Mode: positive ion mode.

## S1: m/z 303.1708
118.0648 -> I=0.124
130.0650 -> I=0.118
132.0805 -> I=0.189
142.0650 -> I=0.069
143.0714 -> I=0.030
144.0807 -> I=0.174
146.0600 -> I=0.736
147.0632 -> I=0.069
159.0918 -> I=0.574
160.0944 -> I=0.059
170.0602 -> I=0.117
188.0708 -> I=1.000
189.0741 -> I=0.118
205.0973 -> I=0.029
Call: Composition C17H23N2O3+; not identified further. Likely class: Carboxylic acids and derivatives. (p = 1.00). Observed at 5.4 min.
Assigned peaks: m/z 188.0708 C11H10NO2+; m/z 170.0602 C11H8NO+; m/z 159.0918 C10H11N2+; m/z 146.0600 C9H8NO+; m/z 144.0807 C10H10N+; m/z 142.0650 C10H8N+; m/z 132.0805 C9H10N+; m/z 130.0650 C9H8N+; m/z 118.0648 C8H8N+

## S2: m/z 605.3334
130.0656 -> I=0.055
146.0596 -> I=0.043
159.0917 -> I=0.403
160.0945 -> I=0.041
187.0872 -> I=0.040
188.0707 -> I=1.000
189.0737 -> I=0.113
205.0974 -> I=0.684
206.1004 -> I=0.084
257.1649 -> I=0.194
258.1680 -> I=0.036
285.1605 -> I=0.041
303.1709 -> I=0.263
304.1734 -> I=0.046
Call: Composition C34H45N4O6+; not identified further. Likely class: Carboxylic acids and derivatives. (p = 0.99). Observed at 5.4 min.
Candidates for C17H22N2O3 [2M+H]+, with the chance of each: 2-(hexanoylamino)-3-(1H-indol-3-yl)propanoic acid, CCCCCC(=O)NC(Cc1c[nH]c2ccccc12)C(=O)O (in silico): 0.07; 3-(1H-indol-3-yl)-2-(4-methylpentanoylamino)propanoic acid, CC(C)CCC(=O)NC(Cc1c[nH]c2ccccc12)C(=O)O (in silico): 0.05; 3-(1H-indol-3-yl)-2-(3-methylpentanoylamino)propanoic acid, CCC(C)CC(=O)NC(Cc1c[nH]c2ccccc12)C(=O)O: 0.04; something else: 0.84
Assigned peaks: m/z 303.1709 C17H23N2O3+; m/z 285.1605 C17H21N2O2+; m/z 257.1649 C16H21N2O+; m/z 205.0974 C11H13N2O2+; m/z 188.0707 C11H10NO2+; m/z 159.0917 C10H11N2+; m/z 146.0596 C9H8NO+; m/z 130.0656 C9H8N+

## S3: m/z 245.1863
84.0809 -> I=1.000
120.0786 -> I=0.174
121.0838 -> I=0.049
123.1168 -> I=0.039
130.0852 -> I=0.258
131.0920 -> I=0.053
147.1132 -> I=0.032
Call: C12H25N2O3+; most likely C12H24N2O3 as [M+H]+. No structure assigned. Likely class: Carboxylic acids and derivatives. (p = 0.91). Observed at 5.4 min.
Candidates for C12H24N2O3 [M+H]+, with the chance of each: 6-amino-2-(hexanoylamino)hexanoic acid, CCCCCC(=O)NC(CCCCN)C(=O)O: 0.15; 2-amino-6-(hexanoylamino)hexanoic acid, CCCCCC(=O)NCCCCC(N)C(=O)O: 0.03; something else: 0.82
Assigned peaks: m/z 84.0809 C5H10N+

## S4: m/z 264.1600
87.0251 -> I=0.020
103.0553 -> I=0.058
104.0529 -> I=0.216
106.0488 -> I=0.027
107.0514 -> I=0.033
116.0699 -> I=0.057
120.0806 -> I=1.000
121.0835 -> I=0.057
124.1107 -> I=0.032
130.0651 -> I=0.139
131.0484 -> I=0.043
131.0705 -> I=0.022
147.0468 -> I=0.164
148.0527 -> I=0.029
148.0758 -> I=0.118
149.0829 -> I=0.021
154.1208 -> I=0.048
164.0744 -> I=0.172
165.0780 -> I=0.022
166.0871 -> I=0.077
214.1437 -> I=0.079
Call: C15H22NO3+; most likely C15H21NO3 as [M+H]+. No structure assigned. Likely class: Carboxylic acids and derivatives. (p = 0.99). Observed at 5.5 min.
Candidates for C15H21NO3 [M+H]+, with the chance of each: Phe-C6:0, CCCCCC(=O)NC(Cc1ccccc1)C(=O)O: 0.30; 2-(4-methylpentanoylamino)-3-phenylpropanoic acid, CC(C)CCC(=O)NC(Cc1ccccc1)C(=O)O: 0.22; something else: 0.48
Assigned peaks: m/z 214.1437 C11H20NO3+; m/z 166.0871 C9H12NO2+; m/z 148.0758 C9H10NO+; m/z 131.0484 C9H7O+; m/z 130.0651 C9H8N+; m/z 120.0806 C8H10N+; m/z 116.0699 C5H10NO2+

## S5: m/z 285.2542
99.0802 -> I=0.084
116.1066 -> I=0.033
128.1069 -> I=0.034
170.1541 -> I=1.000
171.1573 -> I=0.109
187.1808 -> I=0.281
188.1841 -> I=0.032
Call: C16H33N2O2+; most likely C16H32N2O2 as [M+H]+. No structure assigned. Likely class: Fatty Acyls. (p = 0.99). Observed at 5.5 min.
Candidates for C16H32N2O2 [M+H]+, with the chance of each: N-[4-(hexanoylamino)butyl]hexanamide, CCCCCC(=O)NCCCCNC(=O)CCCCC: 0.17; something else: 0.83
Assigned peaks: m/z 187.1808 C10H23N2O+; m/z 170.1541 C10H20NO+; m/z 99.0802 C6H11O+

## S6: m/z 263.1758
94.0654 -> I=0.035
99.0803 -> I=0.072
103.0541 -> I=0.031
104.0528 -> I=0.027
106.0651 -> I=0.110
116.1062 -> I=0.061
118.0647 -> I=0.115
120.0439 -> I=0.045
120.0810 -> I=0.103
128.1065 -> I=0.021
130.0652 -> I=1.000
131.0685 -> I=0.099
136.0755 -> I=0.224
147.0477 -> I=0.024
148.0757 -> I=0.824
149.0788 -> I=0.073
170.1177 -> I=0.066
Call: C15H23N2O2+; most likely C15H22N2O2 as [M+H]+. No structure assigned. Likely class: Organooxygen compounds. (p = 0.98). Observed at 5.5 min.
Candidates for C15H22N2O2 [M+H]+, with the chance of each: CCCCCC(=O)NCCC(=O)c1ccccc1N (in silico): 0.20; something else: 0.80
Assigned peaks: m/z 170.1177 C9H16NO2+; m/z 148.0757 C9H10NO+; m/z 136.0755 C8H10NO+; m/z 130.0652 C9H8N+; m/z 120.0810 C8H10N+; m/z 120.0439 C7H6NO+; m/z 118.0647 C8H8N+; m/z 116.1062 C6H14NO+; m/z 106.0651 C7H8N+; m/z 99.0803 C6H11O+

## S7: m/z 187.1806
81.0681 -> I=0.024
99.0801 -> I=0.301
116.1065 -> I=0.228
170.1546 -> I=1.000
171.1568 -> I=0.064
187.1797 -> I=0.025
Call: Composition C10H23N2O+; not identified further. Likely class: Carboximidic acids and derivatives. (p = 1.00). Observed at 5.5 min.
Assigned peaks: m/z 187.1797 C10H23N2O+ precursor; m/z 170.1546 C10H20NO+; m/z 116.1065 C6H14NO+; m/z 99.0801 C6H11O+

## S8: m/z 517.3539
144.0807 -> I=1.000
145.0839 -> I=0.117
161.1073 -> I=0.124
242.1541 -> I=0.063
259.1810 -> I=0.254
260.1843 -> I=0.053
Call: Composition C32H45N4O2+; not identified further. Likely class: Indoles and derivatives. (p = 0.99). Observed at 5.9 min.
Candidates for C16H22N2O [2M+H]+, with the chance of each: tryptamine-C6:0, CCCCCC(=O)NCCc1c[nH]c2ccccc12: 0.30; N-[2-(1H-indol-3-yl)ethyl]-2,3-dimethylbutanamide, CC(C)C(C)C(=O)NCCc1c[nH]c2ccccc12: 0.09; N-[2-(1H-indol-3-yl)ethyl]-4-methylpentanamide, CC(C)CCC(=O)NCCc1c[nH]c2ccccc12 (in silico): 0.03; something else: 0.58
Assigned peaks: m/z 259.1810 C16H23N2O+; m/z 242.1541 C16H20NO+; m/z 161.1073 C10H13N2+; m/z 144.0807 C10H10N+

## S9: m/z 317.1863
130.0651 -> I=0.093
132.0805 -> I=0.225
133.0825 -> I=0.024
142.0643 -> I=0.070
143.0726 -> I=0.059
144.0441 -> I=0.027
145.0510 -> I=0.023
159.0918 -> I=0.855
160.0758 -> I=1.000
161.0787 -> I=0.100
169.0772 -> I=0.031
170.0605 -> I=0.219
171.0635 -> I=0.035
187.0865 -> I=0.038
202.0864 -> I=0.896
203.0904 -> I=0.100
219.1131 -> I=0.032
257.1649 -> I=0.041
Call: Level 3: related to the [M+H]+ ion of a known compound, CCCCCC(=O)NC(Cc1c[nH]c2ccccc12)C(=O)O, with +CH2 (+14.0157 Da). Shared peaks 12, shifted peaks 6. So [M+H]+ of C18H24N2O3. Probably one more CH2 (methylated form or homolog); the site is not known. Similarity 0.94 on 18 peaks. Observed at 6.0 min.
Assigned peaks: m/z 257.1649 C16H21N2O+; m/z 219.1131 C12H15N2O2+; m/z 202.0864 C12H12NO2+; m/z 187.0865 C11H11N2O+; m/z 170.0605 C11H8NO+; m/z 160.0758 C10H10NO+; m/z 159.0918 C10H11N2+; m/z 142.0643 C10H8N+; m/z 132.0805 C9H10N+; m/z 130.0651 C9H8N+

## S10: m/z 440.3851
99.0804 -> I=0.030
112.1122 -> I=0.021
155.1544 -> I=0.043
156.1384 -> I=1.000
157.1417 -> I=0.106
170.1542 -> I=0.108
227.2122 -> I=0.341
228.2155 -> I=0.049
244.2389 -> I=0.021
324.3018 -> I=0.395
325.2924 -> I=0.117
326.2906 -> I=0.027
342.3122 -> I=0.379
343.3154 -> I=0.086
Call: C25H50N3O3+; most likely C25H49N3O3 as [M+H]+. No structure assigned. (p = 0.95). Observed at 6.5 min.
Candidates for C25H49N3O3 [M+H]+, with the chance of each: CCCCCC(=O)NCCCCN(CCCNC(=O)CCCCC)C(=O)CCCCC (in silico): 0.17; something else: 0.83
Assigned peaks: m/z 342.3122 C19H40N3O2+; m/z 324.3018 C19H38N3O+; m/z 227.2122 C13H27N2O+; m/z 170.1542 C10H20NO+; m/z 156.1384 C9H18NO+; m/z 155.1544 C9H19N2+

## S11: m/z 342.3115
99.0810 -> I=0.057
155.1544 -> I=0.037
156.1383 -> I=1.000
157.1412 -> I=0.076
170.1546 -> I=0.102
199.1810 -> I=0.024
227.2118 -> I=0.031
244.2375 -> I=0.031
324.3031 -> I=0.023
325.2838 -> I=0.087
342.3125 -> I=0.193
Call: Composition C19H40N3O2+; not identified further. (p = 1.00) Co-elutes with S10, which gives this ion as a fragment: possibly formed in the source. Observed at 6.6 min.
Assigned peaks: m/z 342.3125 C19H40N3O2+ precursor; m/z 325.2838 C19H37N2O2+; m/z 170.1546 C10H20NO+; m/z 156.1383 C9H18NO+; m/z 99.0810 C6H11O+

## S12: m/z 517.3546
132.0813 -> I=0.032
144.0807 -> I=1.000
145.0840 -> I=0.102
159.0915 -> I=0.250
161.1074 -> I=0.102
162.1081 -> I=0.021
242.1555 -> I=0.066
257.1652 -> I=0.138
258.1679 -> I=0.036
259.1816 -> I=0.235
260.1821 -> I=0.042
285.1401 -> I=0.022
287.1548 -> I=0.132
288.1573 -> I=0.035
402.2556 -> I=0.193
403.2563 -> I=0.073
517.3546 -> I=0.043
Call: Composition C32H45N4O2+; not identified further. Likely class: Indoles and derivatives. (p = 0.99). Observed at 7.3 min.
Candidates for C16H22N2O [2M+H]+, with the chance of each: tryptamine-C6:0, CCCCCC(=O)NCCc1c[nH]c2ccccc12: 0.30; N-[2-(1H-indol-3-yl)ethyl]-2,3-dimethylbutanamide, CC(C)C(C)C(=O)NCCc1c[nH]c2ccccc12: 0.09; N-[2-(1H-indol-3-yl)ethyl]-4-methylpentanamide, CC(C)CCC(=O)NCCc1c[nH]c2ccccc12 (in silico): 0.03; something else: 0.58
Assigned peaks: m/z 517.3546 C32H45N4O2+ precursor; m/z 402.2556 C28H34O2+•; m/z 287.1548 C20H19N2+; m/z 257.1652 C16H21N2O+; m/z 161.1074 C10H13N2+; m/z 159.0915 C10H11N2+; m/z 144.0807 C10H10N+

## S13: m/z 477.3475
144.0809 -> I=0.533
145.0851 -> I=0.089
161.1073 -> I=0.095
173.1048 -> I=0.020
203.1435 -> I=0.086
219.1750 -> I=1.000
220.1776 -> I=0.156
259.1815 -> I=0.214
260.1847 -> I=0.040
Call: Composition C31H45N2O2+; not identified further. Likely class: Indoles and derivatives. (p = 0.98). Observed at 8.1 min.
Assigned peaks: m/z 259.1815 C16H23N2O+; m/z 219.1750 C15H23O+; m/z 203.1435 C14H19O+; m/z 161.1073 C10H13N2+; m/z 144.0809 C10H10N+

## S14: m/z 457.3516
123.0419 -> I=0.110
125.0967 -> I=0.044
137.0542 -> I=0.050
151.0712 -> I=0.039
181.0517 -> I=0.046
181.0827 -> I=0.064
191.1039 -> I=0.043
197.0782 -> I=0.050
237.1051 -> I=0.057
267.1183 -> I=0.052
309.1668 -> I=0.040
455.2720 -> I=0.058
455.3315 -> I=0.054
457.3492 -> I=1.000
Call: Unknown. Observed at 9.1 min.

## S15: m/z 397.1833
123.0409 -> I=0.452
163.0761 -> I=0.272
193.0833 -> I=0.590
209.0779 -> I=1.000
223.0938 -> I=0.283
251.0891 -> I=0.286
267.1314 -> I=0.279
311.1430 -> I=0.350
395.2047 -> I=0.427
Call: Unassigned. Observed at 9.3 min.

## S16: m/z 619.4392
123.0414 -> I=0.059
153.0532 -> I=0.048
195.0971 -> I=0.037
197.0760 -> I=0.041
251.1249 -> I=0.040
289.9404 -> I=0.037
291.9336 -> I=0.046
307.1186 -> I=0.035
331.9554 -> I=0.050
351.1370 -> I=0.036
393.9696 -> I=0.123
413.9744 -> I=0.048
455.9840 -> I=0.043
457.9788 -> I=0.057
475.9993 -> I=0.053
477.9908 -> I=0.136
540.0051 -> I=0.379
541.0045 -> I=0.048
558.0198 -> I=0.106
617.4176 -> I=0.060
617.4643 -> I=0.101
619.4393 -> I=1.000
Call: No annotation. Observed at 9.3 min.

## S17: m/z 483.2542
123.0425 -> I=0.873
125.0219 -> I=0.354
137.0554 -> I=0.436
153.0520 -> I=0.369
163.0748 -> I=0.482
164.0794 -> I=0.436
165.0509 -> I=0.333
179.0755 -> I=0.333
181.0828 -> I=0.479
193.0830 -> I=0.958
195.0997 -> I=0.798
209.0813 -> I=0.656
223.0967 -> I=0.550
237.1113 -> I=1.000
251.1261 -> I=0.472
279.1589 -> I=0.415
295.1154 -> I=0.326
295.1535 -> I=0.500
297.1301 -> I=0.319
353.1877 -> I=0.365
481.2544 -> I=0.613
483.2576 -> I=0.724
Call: No annotation. Observed at 9.7 min.

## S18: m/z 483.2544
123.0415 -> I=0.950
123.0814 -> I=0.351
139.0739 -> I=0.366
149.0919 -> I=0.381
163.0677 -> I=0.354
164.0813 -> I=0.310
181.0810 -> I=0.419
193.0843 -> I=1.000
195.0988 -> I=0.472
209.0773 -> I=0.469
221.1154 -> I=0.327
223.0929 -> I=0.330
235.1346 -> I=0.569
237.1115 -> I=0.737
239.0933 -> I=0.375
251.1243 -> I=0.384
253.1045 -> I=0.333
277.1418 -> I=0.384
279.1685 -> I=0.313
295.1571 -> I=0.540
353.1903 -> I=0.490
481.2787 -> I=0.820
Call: Not annotated. Observed at 9.8 min.

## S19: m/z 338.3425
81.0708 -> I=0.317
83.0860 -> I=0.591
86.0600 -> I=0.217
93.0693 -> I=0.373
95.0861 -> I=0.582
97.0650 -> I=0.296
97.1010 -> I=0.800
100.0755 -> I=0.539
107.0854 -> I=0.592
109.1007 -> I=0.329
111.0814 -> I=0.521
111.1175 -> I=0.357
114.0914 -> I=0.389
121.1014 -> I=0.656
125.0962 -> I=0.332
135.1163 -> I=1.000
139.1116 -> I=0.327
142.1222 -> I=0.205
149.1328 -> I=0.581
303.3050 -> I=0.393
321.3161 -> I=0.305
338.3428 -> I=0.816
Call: FA 22:1 amide, C22H43NO, [M+H]+ (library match). Double-bond position and branching are not determined. Compound class: fatty acid amide. Observed at 9.8 min.
Assigned peaks: m/z 338.3428 C22H44NO+ precursor; m/z 321.3161 C22H41O+; m/z 303.3050 C22H39+; m/z 149.1328 C11H17+; m/z 142.1222 C8H16NO+; m/z 139.1116 C9H15O+; m/z 135.1163 C10H15+; m/z 125.0962 C8H13O+; m/z 121.1014 C9H13+; m/z 114.0914 C6H12NO+; m/z 111.1175 C8H15+; m/z 111.0814 C7H11O+; m/z 109.1007 C8H13+; m/z 107.0854 C8H11+; m/z 100.0755 C5H10NO+; m/z 97.1010 C7H13+; m/z 97.0650 C6H9O+; m/z 95.0861 C7H11+; m/z 93.0693 C7H9+; m/z 86.0600 C4H8NO+; m/z 83.0860 C6H11+; m/z 81.0708 C6H9+

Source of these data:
MS platform: maXis
Method: LC-MS/MS positive mode, maXis Q-ToF
Run type: standard
Material: synthetic N-acyl amide mixture from C6:0 fatty acid
Dataset: Synthetic mixtures of acyl amides
Keywords: acyl amides, lipid
